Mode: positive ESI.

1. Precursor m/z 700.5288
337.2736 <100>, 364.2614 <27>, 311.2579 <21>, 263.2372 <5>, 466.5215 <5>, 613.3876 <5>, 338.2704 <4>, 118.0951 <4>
Ion C39H75NO7P+, likely [M+H]+ of C39H74NO7P; structure open. Confidence 0.93.
Peak formulas, by exact mass: 263.2372 C18H31O+; 311.2579 C19H35O3+; 337.2736 C21H37O3+; 338.2704 C20H36NO3+; 364.2614 C18H39NO4P+

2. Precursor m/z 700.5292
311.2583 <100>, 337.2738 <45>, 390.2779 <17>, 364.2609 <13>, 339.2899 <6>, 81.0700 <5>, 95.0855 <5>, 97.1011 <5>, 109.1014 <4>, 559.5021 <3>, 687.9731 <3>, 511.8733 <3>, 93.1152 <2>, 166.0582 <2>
Ion C39H75NO7P+, likely [M+H]+ of C39H74NO7P; structure open. Confidence 0.97.
Peak formulas, by exact mass: 81.0700 C6H9+; 95.0855 C7H11+; 97.1011 C7H13+; 311.2583 C19H35O3+; 337.2738 C21H37O3+; 339.2899 C21H39O3+; 364.2609 C18H39NO4P+; 390.2779 C20H41NO4P+

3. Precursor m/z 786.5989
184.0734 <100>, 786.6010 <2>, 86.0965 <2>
Composition C44H85NO8P+; not identified further. Class: Glycerophospholipids. Confidence 1.00.
Peak formulas, by exact mass: 184.0734 C5H15NO4P+; 786.6010 C44H85NO8P+ precursor

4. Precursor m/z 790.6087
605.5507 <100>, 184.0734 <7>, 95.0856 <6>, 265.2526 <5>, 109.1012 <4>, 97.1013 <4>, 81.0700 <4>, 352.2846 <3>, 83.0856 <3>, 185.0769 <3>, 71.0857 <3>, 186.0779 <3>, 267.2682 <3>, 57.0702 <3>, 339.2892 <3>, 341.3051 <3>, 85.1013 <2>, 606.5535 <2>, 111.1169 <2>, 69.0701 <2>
No annotation.

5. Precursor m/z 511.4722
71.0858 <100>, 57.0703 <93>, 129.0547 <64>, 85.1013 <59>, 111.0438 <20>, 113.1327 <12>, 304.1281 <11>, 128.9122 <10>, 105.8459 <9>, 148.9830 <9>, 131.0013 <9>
Composition C32H63O4+; not identified further. Class: Fatty Acyls. Confidence 0.98.
Peak formulas, by exact mass: 57.0703 C4H9+; 71.0858 C5H11+; 85.1013 C6H13+; 111.0438 C6H7O2+; 113.1327 C8H17+; 129.0547 C6H9O3+

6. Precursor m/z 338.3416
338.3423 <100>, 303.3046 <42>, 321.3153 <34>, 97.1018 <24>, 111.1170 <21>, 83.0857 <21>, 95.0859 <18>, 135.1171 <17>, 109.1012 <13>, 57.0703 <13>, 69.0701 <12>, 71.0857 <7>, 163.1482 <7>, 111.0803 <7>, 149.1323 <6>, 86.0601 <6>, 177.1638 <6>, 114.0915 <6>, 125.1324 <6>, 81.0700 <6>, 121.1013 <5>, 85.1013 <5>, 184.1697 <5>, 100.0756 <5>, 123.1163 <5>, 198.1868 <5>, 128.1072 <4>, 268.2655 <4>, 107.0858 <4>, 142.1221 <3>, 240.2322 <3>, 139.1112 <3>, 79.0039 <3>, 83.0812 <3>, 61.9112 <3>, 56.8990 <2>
Ion C22H44NO+, likely [M+H]+ of C22H43NO; structure open. Class: Fatty Acyls. Confidence 0.97.
Peak formulas, by exact mass: 57.0703 C4H9+; 69.0701 C5H9+; 71.0857 C5H11+; 81.0700 C6H9+; 83.0857 C6H11+; 85.1013 C6H13+; 86.0601 C4H8NO+; 95.0859 C7H11+; 97.1018 C7H13+; 100.0756 C5H10NO+; 107.0858 C8H11+; 109.1012 C8H13+; 111.0803 C7H11O+; 111.1170 C8H15+; 114.0915 C6H12NO+; 121.1013 C9H13+; 123.1163 C9H15+; 125.1324 C9H17+; 128.1072 C7H14NO+; 135.1171 C10H15+; 139.1112 C9H15O+; 142.1221 C8H16NO+; 149.1323 C11H17+; 163.1482 C12H19+; 177.1638 C13H21+; 184.1697 C11H22NO+; 240.2322 C15H30NO+; 303.3046 C22H39+; 321.3153 C22H41O+; 338.3423 C22H44NO+ precursor

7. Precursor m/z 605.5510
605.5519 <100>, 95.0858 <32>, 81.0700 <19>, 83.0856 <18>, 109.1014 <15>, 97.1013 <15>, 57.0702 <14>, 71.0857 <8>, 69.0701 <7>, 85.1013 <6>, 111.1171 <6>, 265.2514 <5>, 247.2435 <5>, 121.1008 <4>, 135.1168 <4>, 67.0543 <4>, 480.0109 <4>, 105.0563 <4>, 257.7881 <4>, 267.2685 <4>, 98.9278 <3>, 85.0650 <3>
Ion C39H73O4+, likely [M+H-H2O]+ of C39H74O5; structure open. Confidence 0.93.
Peak formulas, by exact mass: 57.0702 C4H9+; 67.0543 C5H7+; 69.0701 C5H9+; 71.0857 C5H11+; 81.0700 C6H9+; 83.0856 C6H11+; 85.0650 C5H9O+; 85.1013 C6H13+; 95.0858 C7H11+; 97.1013 C7H13+; 109.1014 C8H13+; 111.1171 C8H15+; 121.1008 C9H13+; 135.1168 C10H15+; 267.2685 C18H35O+; 605.5519 C39H73O4+ precursor

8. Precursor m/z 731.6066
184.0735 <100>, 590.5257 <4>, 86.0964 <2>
Composition C41H84N2O6P+; not identified further. Confidence 1.00.
Peak formulas, by exact mass: 184.0735 C5H15NO4P+; 590.5257 C34H73NO4P+

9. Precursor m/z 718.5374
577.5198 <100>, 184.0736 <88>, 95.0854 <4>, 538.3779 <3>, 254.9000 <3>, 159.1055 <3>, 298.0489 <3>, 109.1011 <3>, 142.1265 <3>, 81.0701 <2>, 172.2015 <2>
Composition C39H77NO8P+; not identified further. Class: Glycerophospholipids. Confidence 1.00.
Peak formulas, by exact mass: 184.0736 C5H15NO4P+; 577.5198 C37H69O4+

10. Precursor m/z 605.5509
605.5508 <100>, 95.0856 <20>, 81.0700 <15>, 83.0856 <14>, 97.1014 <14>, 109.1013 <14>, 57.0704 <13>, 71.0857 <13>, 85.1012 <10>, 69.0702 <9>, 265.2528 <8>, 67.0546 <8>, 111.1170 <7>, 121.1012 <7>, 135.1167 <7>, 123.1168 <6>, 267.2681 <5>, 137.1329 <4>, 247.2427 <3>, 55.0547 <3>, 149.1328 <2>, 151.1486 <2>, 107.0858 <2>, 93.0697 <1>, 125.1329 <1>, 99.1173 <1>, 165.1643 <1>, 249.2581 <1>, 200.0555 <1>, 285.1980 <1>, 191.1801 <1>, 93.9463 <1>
Composition C39H73O4+; not identified further. Class: Glycerolipids. Confidence 1.00.
Peak formulas, by exact mass: 55.0547 C4H7+; 57.0704 C4H9+; 67.0546 C5H7+; 69.0702 C5H9+; 71.0857 C5H11+; 81.0700 C6H9+; 83.0856 C6H11+; 85.1012 C6H13+; 93.0697 C7H9+; 95.0856 C7H11+; 97.1014 C7H13+; 99.1173 C7H15+; 107.0858 C8H11+; 109.1013 C8H13+; 111.1170 C8H15+; 121.1012 C9H13+; 123.1168 C9H15+; 125.1329 C9H17+; 135.1167 C10H15+; 137.1329 C10H17+; 149.1328 C11H17+; 151.1486 C11H19+; 247.2427 C18H31+; 265.2528 C18H33O+; 267.2681 C18H35O+; 605.5508 C39H73O4+ precursor

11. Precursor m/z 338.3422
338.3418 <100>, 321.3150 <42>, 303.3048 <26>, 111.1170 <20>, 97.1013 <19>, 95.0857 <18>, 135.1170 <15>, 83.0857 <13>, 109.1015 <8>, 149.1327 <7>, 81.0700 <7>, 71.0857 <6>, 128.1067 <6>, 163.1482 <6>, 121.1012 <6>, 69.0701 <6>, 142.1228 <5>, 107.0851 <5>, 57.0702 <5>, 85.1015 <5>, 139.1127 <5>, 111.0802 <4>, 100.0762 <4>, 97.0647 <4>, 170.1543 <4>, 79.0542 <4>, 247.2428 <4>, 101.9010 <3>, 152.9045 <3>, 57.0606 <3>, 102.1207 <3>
Ion C22H44NO+, likely [M+H]+ of C22H43NO; structure open. Class: Fatty Acyls. Confidence 0.96.
Peak formulas, by exact mass: 57.0702 C4H9+; 69.0701 C5H9+; 71.0857 C5H11+; 79.0542 C6H7+; 81.0700 C6H9+; 83.0857 C6H11+; 85.1015 C6H13+; 95.0857 C7H11+; 97.0647 C6H9O+; 97.1013 C7H13+; 100.0762 C5H10NO+; 107.0851 C8H11+; 109.1015 C8H13+; 111.0802 C7H11O+; 111.1170 C8H15+; 121.1012 C9H13+; 128.1067 C7H14NO+; 135.1170 C10H15+; 139.1127 C9H15O+; 142.1228 C8H16NO+; 149.1327 C11H17+; 163.1482 C12H19+; 170.1543 C10H20NO+; 303.3048 C22H39+; 321.3150 C22H41O+; 338.3418 C22H44NO+ precursor

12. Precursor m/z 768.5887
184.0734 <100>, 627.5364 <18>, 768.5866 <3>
ether phosphatidylcholine; PC O-36:4; C44H82NO7P; [M+H]+.
Peak formulas, by exact mass: 184.0734 C5H15NO4P+; 627.5364 C41H71O4+; 768.5866 C44H83NO7P+ precursor

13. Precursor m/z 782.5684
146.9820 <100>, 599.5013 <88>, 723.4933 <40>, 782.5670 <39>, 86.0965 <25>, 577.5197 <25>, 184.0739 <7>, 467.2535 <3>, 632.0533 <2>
Composition C42H82NNaO8P+; not identified further. Class: Glycerophospholipids. Confidence 0.97.
Peak formulas, by exact mass: 86.0965 C5H12N+; 146.9820 C2H5NaO4P+; 577.5197 C37H69O4+; 599.5013 C37H68NaO4+; 723.4933 C39H73NaO8P+; 782.5670 C42H82NNaO8P+ precursor

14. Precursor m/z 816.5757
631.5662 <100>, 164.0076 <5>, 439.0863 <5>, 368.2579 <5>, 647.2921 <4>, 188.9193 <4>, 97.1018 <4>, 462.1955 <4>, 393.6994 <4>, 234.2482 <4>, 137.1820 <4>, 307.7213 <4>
Lipid: PS 38:2 (C44H82NO10P, [M+H]+).
Peak formulas, by exact mass: 631.5662 C41H75O4+

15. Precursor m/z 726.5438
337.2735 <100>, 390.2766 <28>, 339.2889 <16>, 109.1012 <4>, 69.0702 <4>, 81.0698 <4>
Ion C41H77NO7P+, likely [M+H]+ of C41H76NO7P; structure open. Class: Glycerophospholipids. Confidence 0.96.
Peak formulas, by exact mass: 69.0702 C5H9+; 109.1012 C8H13+; 337.2735 C21H37O3+; 339.2889 C21H39O3+; 390.2766 C20H41NO4P+

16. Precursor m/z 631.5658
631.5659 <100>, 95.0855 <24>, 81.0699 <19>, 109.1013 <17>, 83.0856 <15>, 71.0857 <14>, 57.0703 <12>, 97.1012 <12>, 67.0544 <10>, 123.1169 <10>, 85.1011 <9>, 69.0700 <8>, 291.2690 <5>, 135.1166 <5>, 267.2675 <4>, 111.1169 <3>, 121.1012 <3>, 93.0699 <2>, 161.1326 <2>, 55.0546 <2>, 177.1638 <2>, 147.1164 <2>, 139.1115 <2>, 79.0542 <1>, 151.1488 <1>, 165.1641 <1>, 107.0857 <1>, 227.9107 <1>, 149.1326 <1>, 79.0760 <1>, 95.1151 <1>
Best ion formula, uncertain: C41H75O4+.
Peak formulas, by exact mass: 55.0546 C4H7+; 57.0703 C4H9+; 67.0544 C5H7+; 69.0700 C5H9+; 71.0857 C5H11+; 79.0542 C6H7+; 81.0699 C6H9+; 83.0856 C6H11+; 85.1011 C6H13+; 93.0699 C7H9+; 95.0855 C7H11+; 97.1012 C7H13+; 107.0857 C8H11+; 109.1013 C8H13+; 111.1169 C8H15+; 121.1012 C9H13+; 123.1169 C9H15+; 135.1166 C10H15+; 139.1115 C9H15O+; 147.1164 C11H15+; 149.1326 C11H17+; 151.1488 C11H19+; 161.1326 C12H17+; 165.1641 C12H21+; 177.1638 C13H21+; 267.2675 C18H35O+; 291.2690 C20H35O+; 631.5659 C41H75O4+ precursor

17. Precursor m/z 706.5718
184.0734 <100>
[M+H]+ of PC O-31:0, C39H80NO7P (rule-based lipid annotation).
Peak formulas, by exact mass: 184.0734 C5H15NO4P+

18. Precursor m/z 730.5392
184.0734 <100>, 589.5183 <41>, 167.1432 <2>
Composition C40H77NO8P+; not identified further. Class: Glycerophospholipids. Confidence 0.99.
Peak formulas, by exact mass: 184.0734 C5H15NO4P+; 589.5183 C38H69O4+

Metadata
Sample origin: Homo sapiens
Instrument: Thermo Q Exactive Orbitrap
Extract: butanol-methanol 1:1
Genotype: THEM6 knockout 1 (CRISPR)
Strain: 22Rv1
Material: prostate cancer cells
This injection: condition: 22rv1_T6_KO1; chromatography: Reversed phase; Acquity CSH C18 (100 x 2.1mm, 1.7um)
Data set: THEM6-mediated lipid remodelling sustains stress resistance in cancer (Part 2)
